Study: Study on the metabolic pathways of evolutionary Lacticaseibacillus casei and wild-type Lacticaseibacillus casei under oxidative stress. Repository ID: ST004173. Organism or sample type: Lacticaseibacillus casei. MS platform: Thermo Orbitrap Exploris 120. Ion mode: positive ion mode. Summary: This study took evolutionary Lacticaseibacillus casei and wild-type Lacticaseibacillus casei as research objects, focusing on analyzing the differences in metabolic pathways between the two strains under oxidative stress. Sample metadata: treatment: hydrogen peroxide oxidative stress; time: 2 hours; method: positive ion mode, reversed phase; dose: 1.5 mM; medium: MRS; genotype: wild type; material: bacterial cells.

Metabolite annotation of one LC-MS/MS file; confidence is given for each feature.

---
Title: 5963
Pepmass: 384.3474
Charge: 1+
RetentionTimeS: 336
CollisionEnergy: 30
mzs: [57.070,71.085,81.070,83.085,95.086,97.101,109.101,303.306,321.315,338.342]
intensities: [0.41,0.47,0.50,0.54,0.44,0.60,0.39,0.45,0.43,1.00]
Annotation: Likely formula C23H45NO3 ([M+H]+, ion C23H46NO3+).
Fragment ions: 57.070 C4H9+; 71.085 C5H11+; 81.070 C6H9+; 83.085 C6H11+; 95.086 C7H11+; 97.101 C7H13+; 109.101 C8H13+; 321.315 C22H41O+ loss of CH5NO2; 338.342 C22H44NO+ loss of CH2O2

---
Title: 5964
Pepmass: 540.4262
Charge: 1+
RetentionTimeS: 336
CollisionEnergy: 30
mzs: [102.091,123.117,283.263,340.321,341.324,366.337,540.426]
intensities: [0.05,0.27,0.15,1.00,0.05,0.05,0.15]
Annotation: The ion is C31H58NO6+.
Fragment ions: 102.091 C5H12NO+; 123.117 C9H15+; 283.263 C18H35O2+; 340.321 C21H42NO2+; 366.337 C23H44NO2+ loss of C8H14O4; 540.426 precursor

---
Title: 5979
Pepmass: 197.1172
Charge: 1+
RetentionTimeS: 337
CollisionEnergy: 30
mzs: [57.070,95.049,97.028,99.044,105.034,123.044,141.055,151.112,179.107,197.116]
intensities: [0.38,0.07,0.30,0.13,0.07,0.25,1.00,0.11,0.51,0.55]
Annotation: The ion is C11H17O3+.
Fragment ions: 57.070 C4H9+ loss of C7H8O3; 95.049 C6H7O+ loss of C5H10O2; 97.028 C5H5O2+ loss of C6H12O; 99.044 C5H7O2+ loss of C6H10O; 105.034 C7H5O+ loss of C4H12O2; 123.044 C7H7O2+ loss of C4H10O; 141.055 C7H9O3+ loss of C4H8; 151.112 C10H15O+ loss of CH2O2; 179.107 C11H15O2+ loss of H2O; 197.116 precursor

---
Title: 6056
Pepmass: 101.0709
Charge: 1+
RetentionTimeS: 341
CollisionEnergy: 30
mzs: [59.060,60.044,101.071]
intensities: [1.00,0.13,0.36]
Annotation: Likely formula C4H8N2O ([M+H]+, ion C4H9N2O+). Class: Carboxylic acids and derivatives.
Structure candidates for C4H8N2O [M+H]+, most likely first: 0.07 N-(methyliminomethyl)acetamide, CN=CNC(C)=O; 0.06 N-(1-aminoethylidene)acetamide, CC(=O)N=C(C)N; 0.87 other
Fragment ions: 59.060 C2H7N2+ loss of C2H2O; 60.044 C2H6NO+ loss of C2H3N; 101.071 precursor

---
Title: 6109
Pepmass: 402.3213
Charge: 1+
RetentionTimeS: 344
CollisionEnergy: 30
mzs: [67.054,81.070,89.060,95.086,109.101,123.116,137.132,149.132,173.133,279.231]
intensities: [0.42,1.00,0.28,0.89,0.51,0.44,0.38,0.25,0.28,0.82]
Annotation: The ion is C22H44NO5+.
Fragment ions: 67.054 C5H7+; 81.070 C6H9+; 95.086 C7H11+; 109.101 C8H13+; 123.116 C9H15+; 137.132 C10H17+; 149.132 C11H17+; 173.133 C13H17+

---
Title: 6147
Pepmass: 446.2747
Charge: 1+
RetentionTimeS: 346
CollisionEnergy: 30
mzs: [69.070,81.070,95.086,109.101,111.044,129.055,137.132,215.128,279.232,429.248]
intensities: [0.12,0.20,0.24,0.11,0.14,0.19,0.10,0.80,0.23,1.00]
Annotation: The ion is C22H40NO8+.
Fragment ions: 69.070 C5H9+; 81.070 C6H9+; 95.086 C7H11+; 109.101 C8H13+; 111.044 C6H7O2+; 129.055 C6H9O3+; 137.132 C10H17+; 215.128 C11H19O4+; 279.232 C18H31O2+ loss of C4H9NO6; 429.248 C22H37O8+ loss of NH3

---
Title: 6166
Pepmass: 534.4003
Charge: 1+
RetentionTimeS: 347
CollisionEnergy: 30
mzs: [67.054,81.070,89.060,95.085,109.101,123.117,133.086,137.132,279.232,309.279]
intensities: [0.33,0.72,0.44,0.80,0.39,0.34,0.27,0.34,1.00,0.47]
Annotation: Level 4: C28H56NO8+.
Fragment ions: 67.054 C5H7+; 81.070 C6H9+; 95.085 C7H11+; 109.101 C8H13+; 123.117 C9H15+; 137.132 C10H17+; 279.232 C18H31O2+; 309.279 C20H37O2+

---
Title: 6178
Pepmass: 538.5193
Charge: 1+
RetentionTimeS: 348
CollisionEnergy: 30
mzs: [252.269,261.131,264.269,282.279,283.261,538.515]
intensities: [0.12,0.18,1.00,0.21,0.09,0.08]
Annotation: ceramide; Cer 18:1;O2/16:0; C34H67NO3; [M+H]+.
Fragment ions: 252.269 C17H34N+; 264.269 C18H34N+; 282.279 C18H36NO+; 538.515 precursor

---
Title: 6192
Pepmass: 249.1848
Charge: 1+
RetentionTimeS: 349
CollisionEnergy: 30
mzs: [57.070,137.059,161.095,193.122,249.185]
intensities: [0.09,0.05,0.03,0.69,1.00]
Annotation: The ion is C16H25O2+.
Fragment ions: 57.070 C4H9+ loss of C12H16O2; 137.059 C8H9O2+ loss of C8H16; 161.095 C11H13O+ loss of C5H12O; 193.122 C12H17O2+ loss of C4H8; 249.185 precursor

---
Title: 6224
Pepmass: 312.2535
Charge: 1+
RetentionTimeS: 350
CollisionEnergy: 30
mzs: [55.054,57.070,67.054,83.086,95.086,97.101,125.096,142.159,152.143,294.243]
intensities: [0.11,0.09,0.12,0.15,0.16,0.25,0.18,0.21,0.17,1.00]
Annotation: The ion is C18H34NO3+.
Fragment ions: 55.054 C4H7+; 57.070 C4H9+; 67.054 C5H7+; 83.086 C6H11+; 95.086 C7H11+; 97.101 C7H13+; 125.096 C8H13O+ loss of C10H21NO2; 142.159 C9H20N+ loss of C9H14O3; 152.143 C10H18N+ loss of C8H16O3; 294.243 C18H32NO2+ loss of H2O

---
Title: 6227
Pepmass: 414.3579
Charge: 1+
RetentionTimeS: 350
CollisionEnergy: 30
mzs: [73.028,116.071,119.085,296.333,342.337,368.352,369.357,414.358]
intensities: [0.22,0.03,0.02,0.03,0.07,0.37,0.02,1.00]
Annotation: The ion is C24H48NO4+.
Fragment ions: 73.028 C3H5O2+; 116.071 C5H10NO2+; 119.085 C9H11+; 342.337 C21H44NO2+ loss of C3H4O2; 368.352 C23H46NO2+ loss of CH2O2; 414.358 precursor

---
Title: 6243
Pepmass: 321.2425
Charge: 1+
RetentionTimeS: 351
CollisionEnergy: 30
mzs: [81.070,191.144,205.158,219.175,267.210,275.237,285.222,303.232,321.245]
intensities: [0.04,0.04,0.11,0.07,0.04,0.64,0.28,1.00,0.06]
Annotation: Likely formula C20H32O3 ([M+H]+, ion C20H33O3+).
Fragment ions: 81.070 C6H9+; 205.158 C14H21O+ loss of C6H12O2; 219.175 C15H23O+ loss of C5H10O2; 267.210 C20H27+ loss of 3 H2O; 275.237 C19H31O+ loss of CH2O2; 285.222 C20H29O+ loss of 2 H2O; 303.232 C20H31O2+ loss of H2O; 321.245 precursor
